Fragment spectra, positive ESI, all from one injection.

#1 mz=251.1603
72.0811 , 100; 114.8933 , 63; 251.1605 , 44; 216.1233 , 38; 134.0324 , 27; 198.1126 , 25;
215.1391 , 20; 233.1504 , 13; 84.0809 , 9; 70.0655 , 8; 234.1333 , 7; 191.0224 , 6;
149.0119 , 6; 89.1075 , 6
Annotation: C10H23N2O5+; most likely C10H22N2O5 as [M+H]+. No structure assigned. Confidence 0.96. Retention time: 0.3 min.
Peak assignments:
- 70.0655 C4H8N+
- 72.0811 C4H10N+
- 84.0809 C5H10N+
- 89.1075 C4H13N2+
- 198.1126 C10H16NO3+ loss of 2 H2O + NH3
- 215.1391 C10H19N2O3+ loss of 2 H2O
- 216.1233 C10H18NO4+ loss of H2O + NH3
- 233.1504 C10H21N2O4+ loss of H2O
- 234.1333 C10H20NO5+ loss of NH3
- 251.1605 precursor
Structure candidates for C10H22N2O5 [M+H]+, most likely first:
- 7% NCCCCNCC(=O)C(O)C(O)C(O)CO (in silico)
- 5% NCCCCNCC1(O)OCC(O)C(O)C1O (in silico)
- 88% not listed

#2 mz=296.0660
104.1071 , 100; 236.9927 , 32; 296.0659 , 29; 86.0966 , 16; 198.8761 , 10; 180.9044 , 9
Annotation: [M+K]+ of C8H20NO6P: Glycero-3-phosphocholine, C[N+](C)(C)CCOP(=O)([O-])OCC(O)CO. Likely class: Glycerophospholipids. Confidence 0.91. Retention time: 0.3 min.
Peak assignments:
- 86.0966 C5H12N+
- 104.1071 C5H14NO+ choline
- 236.9927 C5H11KO6P+ from *CCOP(=O)([O-])OCC(O)CO
- 296.0659 precursor
Structure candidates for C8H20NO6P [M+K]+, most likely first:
- 91% Glycero-3-phosphocholine, C[N+](C)(C)CCOP(=O)([O-])OCC(O)CO
- 9% not listed

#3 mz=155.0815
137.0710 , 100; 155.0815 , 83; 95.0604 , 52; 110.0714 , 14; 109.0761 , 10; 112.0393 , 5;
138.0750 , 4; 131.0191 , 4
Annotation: C7H11N2O2+; most likely C7H10N2O2 as [M+H]+. No structure assigned. Confidence 0.99. Retention time: 0.3 min.
Peak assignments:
- 95.0604 C5H7N2+ loss of C2H4O2
- 109.0761 C6H9N2+ loss of CH2O2
- 112.0393 C5H6NO2+ loss of C2H5N
- 137.0710 C7H9N2O+ loss of H2O
- 155.0815 precursor
Structure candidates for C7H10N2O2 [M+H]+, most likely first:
- 10% 3-(1-methylimidazol-4-yl)propanoic acid, Cn1cnc(CCC(=O)O)c1
- 90% not listed

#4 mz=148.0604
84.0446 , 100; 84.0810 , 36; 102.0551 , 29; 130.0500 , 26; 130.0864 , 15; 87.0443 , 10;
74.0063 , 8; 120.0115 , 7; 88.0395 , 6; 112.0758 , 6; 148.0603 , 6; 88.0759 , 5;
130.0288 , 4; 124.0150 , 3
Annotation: C5H9NO4, [M+H]+: glutamic acid or an isomer (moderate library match). NC(CCC(=O)O)C(=O)O. (Organic acids and derivatives > Carboxylic acids and derivatives). Retention time: 0.3 min.
Peak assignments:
- 84.0446 C4H6NO+ loss of CH2O2 + H2O
- 102.0551 C4H8NO2+ loss of CH2O2
- 130.0500 C5H8NO3+ loss of H2O
- 148.0603 precursor

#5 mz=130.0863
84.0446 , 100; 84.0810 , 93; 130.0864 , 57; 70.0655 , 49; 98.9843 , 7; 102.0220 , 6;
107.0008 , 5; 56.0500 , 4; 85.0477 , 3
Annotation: Composition C6H12NO2+; not identified further. Likely class: Carboxylic acids and derivatives. Confidence 1.00. Retention time: 0.3 min.
Peak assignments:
- 70.0655 C4H8N+ loss of C2H4O2
- 84.0446 C4H6NO+ loss of C2H6O
- 84.0810 C5H10N+ loss of CH2O2
- 130.0864 precursor

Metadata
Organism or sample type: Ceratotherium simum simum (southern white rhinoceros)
Instrument: Q Exactive
Study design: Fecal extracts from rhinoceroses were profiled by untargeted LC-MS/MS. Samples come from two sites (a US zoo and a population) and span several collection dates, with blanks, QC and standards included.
Sample metadata: material: feces; sex: female; setting: zoo; health: healthy; method: C18 reverse phase, positive ESI, Q Exactive; latitude and longitude as deposited: 32.88 N, 117.23 W; extract: methanol-water (1:1)
Dataset: SD Zoo - Rhino fecal samples 2019
MassIVE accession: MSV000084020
